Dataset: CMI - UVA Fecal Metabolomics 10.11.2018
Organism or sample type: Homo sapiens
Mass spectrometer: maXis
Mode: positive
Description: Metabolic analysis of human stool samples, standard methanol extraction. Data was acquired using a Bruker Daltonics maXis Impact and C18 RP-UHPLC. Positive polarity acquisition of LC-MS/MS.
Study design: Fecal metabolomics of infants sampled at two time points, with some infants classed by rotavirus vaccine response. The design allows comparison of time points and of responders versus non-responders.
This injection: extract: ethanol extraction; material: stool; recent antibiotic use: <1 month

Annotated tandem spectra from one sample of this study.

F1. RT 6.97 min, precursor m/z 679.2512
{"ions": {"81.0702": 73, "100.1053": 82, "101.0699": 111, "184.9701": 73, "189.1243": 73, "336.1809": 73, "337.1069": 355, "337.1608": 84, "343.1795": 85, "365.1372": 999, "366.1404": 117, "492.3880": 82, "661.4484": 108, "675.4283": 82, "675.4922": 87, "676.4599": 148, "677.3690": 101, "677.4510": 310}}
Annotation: Unknown.

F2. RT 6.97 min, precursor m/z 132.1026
{"ions": {"86.0964": [999, "C5H12N+ loss of CH2O2"], "88.0046": 162, "92.9051": 76, "106.0142": 48, "110.9598": 59, "117.9606": 72, "132.1020": [169, "C6H14NO2+ (precursor)"]}}
Annotation: C6H14NO2+; most likely C6H13NO2 as [M+H]+. No structure assigned. Class: Carboxylic acids and derivatives. Confidence 0.98.
Possible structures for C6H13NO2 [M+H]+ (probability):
Isoleucine, CCC(C)C(N)C(=O)O 27%
Leucine, CC(C)CC(N)C(=O)O 5%
not listed 68%

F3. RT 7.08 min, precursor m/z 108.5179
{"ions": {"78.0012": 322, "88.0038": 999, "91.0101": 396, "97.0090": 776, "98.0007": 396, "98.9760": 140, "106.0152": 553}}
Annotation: Unassigned.

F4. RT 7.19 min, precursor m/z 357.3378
{"ions": {"81.0704": [562, "C6H9+"], "83.0851": [941, "C6H11+"], "85.1009": [620, "C6H13+"], "93.0694": [338, "C7H9+"], "97.0653": [606, "C6H9O+"], "97.1005": [457, "C7H13+"], "105.0328": 379, "109.1023": [400, "C8H13+"], "121.1006": [347, "C9H13+"], "125.0950": 354, "139.1098": 347, "153.1274": [538, "C10H17O+"], "163.1492": [388, "C12H19+"], "177.1645": [329, "C13H21+"], "195.1765": 388, "237.2215": 374, "303.3051": [717, "C22H39+ loss of 3 H2O"], "321.3177": [999, "C22H41O+ loss of 2 H2O"]}}
Annotation: C22H45O3+; most likely C22H44O3 as [M+H]+. No structure assigned. Class: Fatty Acyls. Confidence 0.95.
Possible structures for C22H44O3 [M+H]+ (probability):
22-hydroxydocosanoate, O=C(O)CCCCCCCCCCCCCCCCCCCCCO 31%
9-hydroxydocosanoic acid, CCCCCCCCCCCCCC(O)CCCCCCCC(=O)O 3%
not listed 66%

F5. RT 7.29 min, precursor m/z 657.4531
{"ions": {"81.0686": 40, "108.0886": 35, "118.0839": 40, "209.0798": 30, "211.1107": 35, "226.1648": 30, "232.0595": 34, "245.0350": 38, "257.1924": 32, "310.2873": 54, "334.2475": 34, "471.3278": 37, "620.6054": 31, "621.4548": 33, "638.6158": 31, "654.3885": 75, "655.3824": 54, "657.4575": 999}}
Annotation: Unknown.

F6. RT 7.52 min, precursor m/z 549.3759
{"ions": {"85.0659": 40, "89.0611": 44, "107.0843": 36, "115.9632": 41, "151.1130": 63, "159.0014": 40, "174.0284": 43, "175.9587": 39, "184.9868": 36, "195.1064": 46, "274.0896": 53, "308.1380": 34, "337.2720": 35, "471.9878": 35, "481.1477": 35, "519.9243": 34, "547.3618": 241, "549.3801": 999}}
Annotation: No confident match or formula.

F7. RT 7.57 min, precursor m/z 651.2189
{"ions": {"81.0329": [58, "C5H5O+"], "99.0867": 33, "108.0847": 157, "113.1324": 38, "115.0767": 72, "117.0921": [162, "C6H13O2+"], "137.1044": 59, "151.1119": 33, "166.1273": 52, "175.1338": [83, "C9H19O3+"], "206.1454": 35, "233.1732": 34, "264.1799": 39, "273.1880": 36, "313.2006": 32, "337.1062": [999, "C18H18NaO5+"], "338.1050": 102, "649.4385": 76}}
Annotation: The ion is C36H36NaO10+. Confidence 0.96.

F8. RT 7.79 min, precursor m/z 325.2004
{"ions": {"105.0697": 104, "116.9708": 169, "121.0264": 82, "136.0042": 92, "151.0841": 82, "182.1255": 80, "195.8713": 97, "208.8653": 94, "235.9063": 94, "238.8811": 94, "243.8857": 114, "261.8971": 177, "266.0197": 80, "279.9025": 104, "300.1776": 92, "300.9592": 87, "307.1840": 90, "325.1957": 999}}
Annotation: Unassigned.

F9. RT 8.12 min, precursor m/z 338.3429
{"ions": {"81.0694": [72, "C6H9+"], "83.0857": [164, "C6H11+"], "85.1022": [67, "C6H13+"], "95.0868": 129, "97.1007": [210, "C7H13+"], "100.0753": [119, "C5H10NO+"], "111.1176": [132, "C8H15+"], "114.0912": [121, "C6H12NO+"], "123.1185": 68, "125.1321": [71, "C9H17+"], "128.1080": [79, "C7H14NO+"], "135.1184": 89, "149.1352": 64, "156.1398": 73, "212.2013": [75, "C13H26NO+"], "303.3061": [126, "C22H39+ loss of H2O + NH3"], "321.3156": [262, "C22H41O+ loss of NH3"], "338.3432": [999, "C22H44NO+ (precursor)"]}}
Annotation: C22H44NO+; most likely C22H43NO as [M+H]+. No structure assigned. Confidence 0.96.

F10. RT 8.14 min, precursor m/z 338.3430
{"ions": {"81.0705": [66, "C6H9+"], "83.0857": [181, "C6H11+"], "95.0850": [117, "C7H11+"], "97.1006": [235, "C7H13+"], "100.0737": 66, "109.0992": 67, "111.1178": [164, "C8H15+"], "114.0933": 124, "123.1177": [69, "C9H15+"], "128.1058": 100, "139.1130": [87, "C9H15O+"], "139.1489": [70, "C10H19+"], "142.1214": 77, "149.1345": 68, "170.1547": [102, "C10H20NO+"], "303.3070": 234, "321.3158": [293, "C22H41O+ loss of NH3"], "338.3442": [999, "C22H44NO+ (precursor)"]}}
Annotation: C22H44NO+; most likely C22H43NO as [M+H]+. No structure assigned. Confidence 0.96.

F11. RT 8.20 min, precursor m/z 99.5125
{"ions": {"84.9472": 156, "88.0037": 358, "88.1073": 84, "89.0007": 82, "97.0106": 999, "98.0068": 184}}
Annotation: Unassigned.

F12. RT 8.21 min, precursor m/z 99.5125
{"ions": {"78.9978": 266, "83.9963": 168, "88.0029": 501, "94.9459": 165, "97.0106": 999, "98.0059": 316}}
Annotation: Unknown.

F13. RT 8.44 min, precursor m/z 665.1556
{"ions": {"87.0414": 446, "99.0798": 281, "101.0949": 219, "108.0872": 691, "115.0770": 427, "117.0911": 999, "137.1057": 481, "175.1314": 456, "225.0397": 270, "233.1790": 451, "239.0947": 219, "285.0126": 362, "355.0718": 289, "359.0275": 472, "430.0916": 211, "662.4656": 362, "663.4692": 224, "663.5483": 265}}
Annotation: No confident match or formula.

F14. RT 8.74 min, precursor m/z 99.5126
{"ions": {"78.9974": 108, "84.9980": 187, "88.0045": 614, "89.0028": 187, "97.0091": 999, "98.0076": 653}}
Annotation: No annotation.

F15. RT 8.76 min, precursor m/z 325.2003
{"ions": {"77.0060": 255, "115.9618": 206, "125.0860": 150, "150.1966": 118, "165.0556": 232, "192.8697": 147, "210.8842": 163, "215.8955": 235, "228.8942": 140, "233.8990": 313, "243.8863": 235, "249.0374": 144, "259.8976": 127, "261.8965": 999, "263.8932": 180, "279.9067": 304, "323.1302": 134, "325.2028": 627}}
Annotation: No confident match or formula.

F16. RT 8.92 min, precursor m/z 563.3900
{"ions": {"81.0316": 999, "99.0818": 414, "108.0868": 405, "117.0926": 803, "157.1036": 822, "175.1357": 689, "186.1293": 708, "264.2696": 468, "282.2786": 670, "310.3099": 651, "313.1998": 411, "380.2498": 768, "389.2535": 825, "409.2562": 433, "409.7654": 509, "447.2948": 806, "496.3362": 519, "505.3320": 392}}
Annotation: Not annotated.

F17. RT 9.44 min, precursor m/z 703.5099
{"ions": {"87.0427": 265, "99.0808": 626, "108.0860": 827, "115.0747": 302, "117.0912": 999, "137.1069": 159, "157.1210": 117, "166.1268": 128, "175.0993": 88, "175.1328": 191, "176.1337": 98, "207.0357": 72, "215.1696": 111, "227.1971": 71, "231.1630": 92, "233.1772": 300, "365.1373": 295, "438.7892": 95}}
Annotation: No annotation.

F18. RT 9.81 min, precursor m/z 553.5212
{"ions": {"81.0698": [289, "C6H9+"], "83.0838": 136, "93.0684": 193, "95.0850": [173, "C7H11+"], "107.0849": [261, "C8H11+"], "111.0808": [340, "C7H11O+"], "111.1174": [312, "C8H15+"], "115.9639": 164, "121.1022": [245, "C9H13+"], "135.1199": 149, "153.1282": [140, "C10H17O+"], "163.1464": 247, "247.2431": [325, "C18H31+"], "248.2489": 136, "265.2527": [999, "C18H33O+"], "266.2600": 151, "297.2811": [990, "C19H37O2+"], "298.2826": 162}}
Annotation: The ion is C35H69O4+. Confidence 0.95.

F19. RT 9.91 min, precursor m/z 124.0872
{"ions": {"77.0348": 24, "80.0500": [22, "C5H6N+ loss of CH4N2"], "83.0612": [56, "C4H7N2+ loss of C2H3N"], "95.0858": 19, "124.0869": [999, "C6H10N3+ (precursor)"]}}
Annotation: The ion is C6H10N3+. Confidence 0.99.
